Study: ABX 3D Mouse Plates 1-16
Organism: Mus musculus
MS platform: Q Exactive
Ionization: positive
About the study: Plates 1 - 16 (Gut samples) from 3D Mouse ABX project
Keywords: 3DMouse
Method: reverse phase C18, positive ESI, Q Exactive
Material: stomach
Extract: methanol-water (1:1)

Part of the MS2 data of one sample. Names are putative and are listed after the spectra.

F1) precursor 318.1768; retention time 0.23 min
129.102/999
84.081/641 [C5H10N+]
70.065/268 [C4H8N+]
147.113/174 [C6H15N2O2+ (C6H9N3O3 lost)]
130.087/149 [C6H12NO2+ (C6H12N4O3 lost)]
110.071/127 [C5H8N3+]
318.173/113
72.081/101 [C4H10N+]
86.097/100 [C5H12N+]
186.124/100 [C8H16N3O2+ (C4H8N2O3 lost)]
156.077/81 [C6H10N3O2+ (C6H14N2O3 lost)]
143.118/80 [C7H15N2O+ (C5H9N3O4 lost)]
204.135/74 [C8H18N3O3+ (C4H6N2O2 lost)]
84.045/65 [C4H6NO+]
112.087/56 [C5H10N3+]
74.060/55 [C3H8NO+]
147.077/49 [C5H11N2O3+ (C7H13N3O2 lost)]
127.050/49 [C5H7N2O2+ (C7H17N3O3 lost)]
88.039/48 [C3H6NO2+]
115.087/42 [C5H11N2O+]
130.050/41 [C5H8NO3+ (C7H16N4O2 lost)]
155.045/40
175.119/39
141.102/38
172.072/37
300.166/37
87.056/35
85.084/35
301.153/34
101.107/32
130.106/31
60.045/29
60.056/29
169.097/28
148.061/28
235.056/27
F2) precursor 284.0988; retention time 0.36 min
152.057/999 [C5H6N5O+ (C5H8O4 lost)]
110.071/202 [C5H8N3+ (C5H6N2O5 lost)]
70.065/175 [C4H8N+]
185.092/121 [C8H13N2O3+ (C2HN3O2 lost)]
141.102/80 [C7H13N2O+ (C3HN3O4 lost)]
136.076/77 [C8H10NO+ (C2H4N4O4 lost)]
116.071/72 [C5H10NO2+ (C5H4N4O3 lost)]
169.097/62 [C8H13N2O2+ (C2HN3O3 lost)]
187.108/55
156.077/42 [C6H10N3O2+ (C4H4N2O3 lost)]
72.081/38
84.081/33
170.060/26
86.097/25
170.092/23
129.102/22
159.092/22
153.061/21
84.045/20
F3) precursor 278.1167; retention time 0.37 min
104.053/999 [C4H10NS+ (C6H10N2O4 lost)]
260.106/929 [C10H18N3O3S+ (H2O lost)]
84.045/736 [C4H6NO+ (C6H14N2O3S lost)]
167.082/698 [C8H11N2O2+ (C2H9NO2S lost)]
150.059/655 [C5H12NO2S+ (C5H8N2O2 lost)]
84.081/526 [C5H10N+ (C5H10N2O4S lost)]
213.087/517 [C9H13N2O4+ (CH7NS lost)]
83.061/512 [C4H7N2+ (C6H13NO4S lost)]
147.077/428 [C5H11N2O3+ (C5H9NOS lost)]
56.050/412 [C3H6N+]
130.050/391 [C5H8NO3+ (C5H12N2OS lost)]
261.089/326
129.102/232
70.065/203 [C4H8N+]
86.097/158 [C5H12N+ (C5H8N2O4S lost)]
61.011/157 [C2H5S+]
148.061/156 [C5H10NO4+ (C5H10N2S lost)]
72.081/149 [C4H10N+]
133.032/144 [C5H9O2S+ (C5H11N3O2 lost)]
110.071/138 [C5H8N3+ (C5H12O4S lost)]
101.071/134 [C4H9N2O+ (C6H11NO3S lost)]
215.085/132 [C9H15N2O2S+ (CH5NO2 lost)]
102.055/118 [C4H8NO2+ (C6H12N2O2S lost)]
147.113/103 [C6H15N2O2+ (C4H5NO2S lost)]
243.080/94 [C10H15N2O3S+ (H2O + NH3 lost)]
130.086/86 [C6H12NO2+ (C4H8N2O2S lost)]
136.076/81 [C8H10NO+ (C2H10N2O3S lost)]
74.060/76 [C3H8NO+]
278.120/75 [C10H20N3O4S+ (precursor)]
129.066/66 [C5H9N2O2+ (C5H11NO2S lost)]
113.071/61 [C5H9N2O+ (C5H11NO3S lost)]
166.098/59 [C8H12N3O+ (C2H8O3S lost)]
85.084/57
214.102/57
102.037/52 [C4H8NS+ (C6H12N2O4 lost)]
195.076/45 [C9H11N2O3+ (CH9NOS lost)]
F4) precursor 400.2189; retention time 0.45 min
187.108/999 [C8H15N2O3+]
70.065/566 [C4H8N+]
186.124/231 [C8H16N3O2+]
72.081/178 [C4H10N+]
141.102/73 [C7H13N2O+]
169.097/63 [C8H13N2O2+]
127.087/60 [C6H11N2O+]
84.081/54 [C5H10N+]
110.071/52 [C5H8N3+]
214.119/45 [C9H16N3O3+ (C8H14N2O3 lost)]
86.097/41 [C5H12N+]
116.071/33
188.111/33
129.102/32
84.045/29
155.082/24
101.071/22
175.119/22
156.076/20
87.055/20
F5) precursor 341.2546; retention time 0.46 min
84.081/999 [C5H10N+]
110.071/818 [C5H8N3+]
70.066/680 [C4H8N+]
86.097/529 [C5H12N+]
129.102/448
156.077/391 [C6H10N3O2+ (C11H23NO lost)]
197.165/258 [C11H21N2O+ (C6H12N2O2 lost)]
323.245/245 [C17H31N4O2+ (H2O lost)]
341.256/231 [C17H33N4O3+ (precursor)]
127.087/182 [C6H11N2O+]
183.150/157 [C10H19N2O+ (C7H14N2O2 lost)]
72.081/139 [C4H10N+]
210.160/133 [C11H20N3O+ (C6H13NO2 lost)]
101.107/129 [C5H13N2+]
244.165/120 [C11H22N3O3+ (C6H11N lost)]
251.151/116
209.105/113 [C11H15NO3+•]
223.156/106 [C11H19N4O+ (C6H14O2 lost)]
313.261/103 [C16H33N4O2+ (CO lost)]
84.045/97 [C4H6NO+]
155.081/93 [C7H11N2O2+ (C10H22N2O lost)]
306.218/93 [C17H28N3O2+ (H2O + NH3 lost)]
199.108/89 [C9H15N2O3+ (C8H18N2 lost)]
166.061/84 [C7H8N3O2+ (C10H25NO lost)]
120.081/81 [C8H10N+]
227.100/80
116.071/73 [C5H10NO2+]
159.092/71 [C10H11N2+ (C7H22N2O3 lost)]
74.060/68 [C3H8NO+]
136.076/66 [C8H10NO+]
102.055/65 [C4H8NO2+]
170.060/64 [C11H8NO+ (C6H25N3O2 lost)]
226.154/59 [C11H20N3O2+ (C6H13NO lost)]
60.045/58 [C2H6NO+]
324.147/57
325.128/56
F6) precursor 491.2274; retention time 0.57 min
104.053/999 [C4H10NS+]
86.097/687 [C5H12N+]
204.098/665 [C7H14N3O4+]
147.077/538 [C5H11N2O3+]
72.081/511 [C4H10N+]
187.072/431 [C7H11N2O4+]
130.050/391 [C5H8NO3+]
70.065/334 [C4H8N+]
129.102/283
170.045/278 [C7H8NO4+]
56.050/267 [C3H6N+]
84.081/256 [C5H10N+]
84.045/239 [C4H6NO+]
101.071/213 [C4H9N2O+]
187.145/135 [C9H19N2O2+]
157.097/132 [C7H13N2O2+]
335.139/124 [C12H23N4O5S+ (C7H12N2O2 lost)]
113.071/118 [C5H9N2O+]
157.134/117 [C8H17N2O+]
491.225/115 [C19H35N6O7S+ (precursor)]
230.114/112 [C9H16N3O4+]
215.140/110 [C10H19N2O3+]
159.077/102 [C6H11N2O3+]
74.060/99 [C3H8NO+]
189.069/91
231.097/89 [C9H15N2O5+]
102.055/88 [C4H8NO2+]
201.124/86 [C9H17N2O3+]
129.066/85 [C5H9N2O2+]
120.065/81 [C4H10NO3+]
61.011/74 [C2H5S+]
197.129/71 [C10H17N2O2+]
161.074/70 [C6H13N2OS+]
345.160/68 [C14H25N4O4S+ (C5H10N2O3 lost)]
186.088/67 [C7H12N3O3+]
185.128/66 [C9H17N2O2+]
F7) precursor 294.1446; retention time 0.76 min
120.081/999 [C8H10N+ (C6H10N2O4 lost)]
276.134/863 [C14H18N3O3+ (H2O lost)]
83.061/639 [C4H7N2+]
166.087/639 [C9H12NO2+ (C5H8N2O2 lost)]
231.113/457 [C13H15N2O2+ (CH5NO2 lost)]
84.045/454 [C4H6NO+]
277.116/291
86.096/139 [C5H12N+]
101.071/130 [C4H9N2O+ (C10H11NO3 lost)]
230.129/129 [C13H16N3O+ (CH2O2 + H2O lost)]
72.081/126 [C4H10N+]
84.081/109 [C5H10N+]
70.066/93 [C4H8N+]
191.118/72 [C11H15N2O+ (C3H5NO3 lost)]
129.102/72
186.092/55 [C12H12NO+ (C2H8N2O3 lost)]
110.071/52 [C5H8N3+ (C9H12O4 lost)]
56.050/45 [C3H6N+]
259.108/41 [C14H15N2O3+ (H2O + NH3 lost)]
121.085/39
129.066/21
60.045/21
104.053/20
F8) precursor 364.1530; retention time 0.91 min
86.097/999 [C5H12N+]
72.081/574 [C4H10N+]
169.134/487 [C9H17N2O+ (C5H9NO5S lost)]
217.137/388 [C10H21N2OS+ (C4H5NO5 lost)]
120.081/340 [C8H10N+]
197.129/290 [C10H17N2O2+ (C4H9NO4S lost)]
104.053/261 [C4H10NS+]
84.045/249 [C4H6NO+]
215.140/234 [C10H19N2O3+ (C4H7NO3S lost)]
84.081/214 [C5H10N+]
129.102/213
70.065/204 [C4H8N+]
110.071/190 [C5H8N3+]
122.027/176 [C3H8NO2S+]
56.050/147 [C3H6N+]
187.108/133 [C8H15N2O3+ (C6H11NO3S lost)]
130.050/127 [C5H8NO3+]
102.055/118 [C4H8NO2+]
150.058/87 [C5H12NO2S+]
251.106/87 [C9H19N2O4S+ (C5H7NO2 lost)]
225.122/70
249.124/53 [C13H17N2O3+ (CH9NO3S lost)]
233.097/51 [C9H17N2O3S+ (C5H9NO3 lost)]
245.132/49 [C11H21N2O2S+ (C3H5NO4 lost)]
74.061/46 [C3H8NO+]
88.039/41 [C3H6NO2+]
124.112/41 [C8H14N+]
169.097/40
152.057/38
186.124/30
231.114/29
364.148/28
329.114/28
243.135/28
346.143/27
55.055/26
F9) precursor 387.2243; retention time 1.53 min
70.066/999 [C4H8N+]
217.119/729 [C9H17N2O4+ (C8H14N2O2 lost)]
86.097/197 [C5H12N+]
84.045/96 [C4H6NO+]
143.118/93 [C7H15N2O+]
84.081/79 [C5H10N+]
72.081/77 [C4H10N+]
129.102/68
102.055/37
199.108/34
229.155/27
75.055/27
71.069/24
110.071/22
120.081/21
116.071/21
F10) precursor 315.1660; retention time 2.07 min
86.097/999 [C5H12N+]
70.065/434 [C4H8N+]
84.081/414 [C5H10N+]
129.102/241
180.114/238 [C9H14N3O+ (C4H9NO4 lost)]
72.081/179 [C4H10N+]
226.119/154 [C10H16N3O3+ (C3H7NO2 lost)]
184.072/126 [C7H10N3O3+ (C6H13NO2 lost)]
201.123/123 [C9H17N2O3+ (C4H6N2O2 lost)]
84.045/122 [C4H6NO+]
298.139/108 [C13H20N3O5+ (NH3 lost)]
87.056/98 [C3H7N2O+]
315.168/84 [C13H23N4O5+ (precursor)]
110.072/78 [C5H8N3+]
238.119/75 [C11H16N3O3+ (C2H7NO2 lost)]
174.088/74 [C6H12N3O3+ (C7H11NO2 lost)]
69.070/63 [C5H9+]
202.082/63 [C7H12N3O4+ (C6H11NO lost)]
157.061/61 [C6H9N2O3+ (C7H14N2O2 lost)]
56.050/58 [C3H6N+]
173.129/57 [C8H17N2O2+ (C5H6N2O3 lost)]
102.091/55 [C5H12NO+]
102.055/34
120.081/31
116.071/28
297.156/27
60.045/27
156.077/27
147.113/26
159.077/26
192.113/26
139.050/24
130.086/24
88.040/24
280.128/23
269.162/21
F11) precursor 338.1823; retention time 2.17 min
110.071/999 [C5H8N3+]
235.119/744 [C11H15N4O2+ (C4H9NO2 lost)]
70.065/494 [C4H8N+]
241.130/483 [C10H17N4O3+ (C5H7NO lost)]
166.061/441 [C7H8N3O2+ (C8H16N2O2 lost)]
251.114/169 [C11H15N4O3+ (C4H9NO lost)]
207.124/160 [C10H15N4O+ (C5H9NO3 lost)]
162.103/152 [C9H12N3+ (C6H12N2O4 lost)]
338.182/111 [C15H24N5O4+ (precursor)]
86.097/103 [C5H12N+]
138.066/94 [C6H8N3O+]
320.172/65 [C15H22N5O3+ (H2O lost)]
209.104/61 [C9H13N4O2+ (C6H11NO2 lost)]
84.081/59 [C5H10N+]
223.119/52 [C10H15N4O2+ (C5H9NO2 lost)]
129.102/44
72.081/42 [C4H10N+]
236.122/37
84.045/36
120.081/35
217.109/27
243.095/24
111.075/22
190.097/21
F12) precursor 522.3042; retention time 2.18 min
235.119/999 [C11H15N4O2+]
70.065/984 [C4H8N+]
338.182/667 [C15H24N5O4+ (C9H16N2O2 lost)]
110.071/574 [C5H8N3+]
241.130/533 [C10H17N4O3+]
166.061/402 [C7H8N3O2+]
86.097/369 [C5H12N+]
207.124/297 [C10H15N4O+]
251.114/193 [C11H15N4O3+]
320.172/180 [C15H22N5O3+]
157.134/151 [C8H17N2O+]
522.306/147 [C24H40N7O6+ (precursor)]
129.102/140
84.081/119 [C5H10N+]
72.081/96 [C4H10N+]
162.103/92 [C9H12N3+]
84.045/84 [C4H6NO+]
187.108/65 [C8H15N2O3+]
236.123/60
339.186/58
185.128/58 [C9H17N2O2+]
138.066/57 [C6H8N3O+]
120.081/54 [C8H10N+]
116.071/50 [C5H10NO2+]
419.243/47
136.076/46 [C8H10NO+]
209.105/46
136.087/44 [C7H10N3+]
223.119/41 [C10H15N4O2+]
102.055/41 [C4H8NO2+]
115.087/38
249.172/37
71.069/33
217.109/32
60.045/27
242.133/27

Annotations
F1 (318.1768): C12H24N5O5+; most likely C12H23N5O5 as [M+H]+. No structure assigned.
Ranked candidates for C12H23N5O5 [M+H]+: glycylasparagyllysine, NCCCCC(NC(=O)C(CC(N)=O)NC(=O)CN)C(=O)O (6%); asparagylglycyllysine, NCCCCC(NC(=O)CNC(=O)C(N)CC(N)=O)C(=O)O (4%); other (90%)
F2 (284.0988): C10H14N5O5+; most likely C10H13N5O5 as [M+H]+. No structure assigned. Likely class: Purine nucleosides.
Ranked candidates for C10H13N5O5 [M+H]+: Guanosine, Nc1nc2c(ncn2C2OC(CO)C(O)C2O)c(=O)[nH]1 (17%); Crotonoside, Nc1nc(O)nc2c1ncn2C1OC(CO)C(O)C1O (4%); other (79%)
F3 (278.1167): C10H20N3O4S+; most likely C10H19N3O4S as [M+H]+. No structure assigned. Likely class: Carboxylic acids and derivatives.
Ranked candidates for C10H19N3O4S [M+H]+: Gln-Met, CSCCC(NC(=O)C(N)CCC(N)=O)C(=O)O (23%); other (77%)
F4 (400.2189): C17H30N5O6+; most likely C17H29N5O6 as [M+H]+. No structure assigned.
Ranked candidates for C17H29N5O6 [M+H]+: CC(NC(=O)C1CCCN1C(=O)C(NC(=O)C(N)CC(N)=O)C(C)C)C(=O)O (in silico) (18%); other (82%)
F5 (341.2546): Tentative composition C17H33N4O3+.
Ranked candidates for C17H32N4O3 [M+H]+: CC(C)CC1NC(=O)C(C(C)C)NC(=O)C(CCCCN)NC1=O (in silico) (4%); CC(C)CC1NC(=O)C(CCCCN)NC(=O)C(C(C)C)NC1=O (in silico) (4%); CCC(C)C1NC(=O)C(CCCCN)NC(=O)C(C(C)C)NC1=O (in silico) (3%); other (89%)
F6 (491.2274): C19H35N6O7S+; most likely C19H34N6O7S as [M+H]+. No structure assigned. Likely class: Polypeptides.
Ranked candidates for C19H34N6O7S [M+H]+: CSCCC(NC(=O)CNC(=O)C(N)C(C)C)C(=O)NCC(=O)NC(CCC(N)=O)C(=O)O (12%); CSCCC(NC(=O)C(NC(=O)CN)C(C)C)C(=O)NCC(=O)NC(CCC(N)=O)C(=O)O (in silico) (7%); other (81%)
F7 (294.1446): Composition C14H20N3O4+; not identified further. Likely class: Carboxylic acids and derivatives.
F8 (364.1530): C14H26N3O6S+; most likely C14H25N3O6S as [M+H]+. No structure assigned.
F9 (387.2243): C17H31N4O6+; most likely C17H30N4O6 as [M+H]+. No structure assigned. Likely class: Polypeptides.
Ranked candidates for C17H30N4O6 [M+H]+: CCC(C)C(NC(=O)CN)C(=O)N1CCCC1C(=O)NC(C(=O)O)C(C)O (in silico) (7%); CC(C)CC(NC(=O)CN)C(=O)N1CCCC1C(=O)NC(C(=O)O)C(C)O (in silico) (3%); other (90%)
F10 (315.1660): Composition C13H23N4O5+; not identified further.
F11 (338.1823): C15H24N5O4+; most likely C15H23N5O4 as [M+H]+. No structure assigned.
Ranked candidates for C15H23N5O4 [M+H]+: COC(=O)C(C)NC(=O)C(Cc1cnc[nH]1)NC(=O)C1CCCN1 (in silico) (21%); other (79%)
F12 (522.3042): C24H40N7O6+; most likely C24H39N7O6 as [M+H]+. No structure assigned. Likely class: Polypeptides.
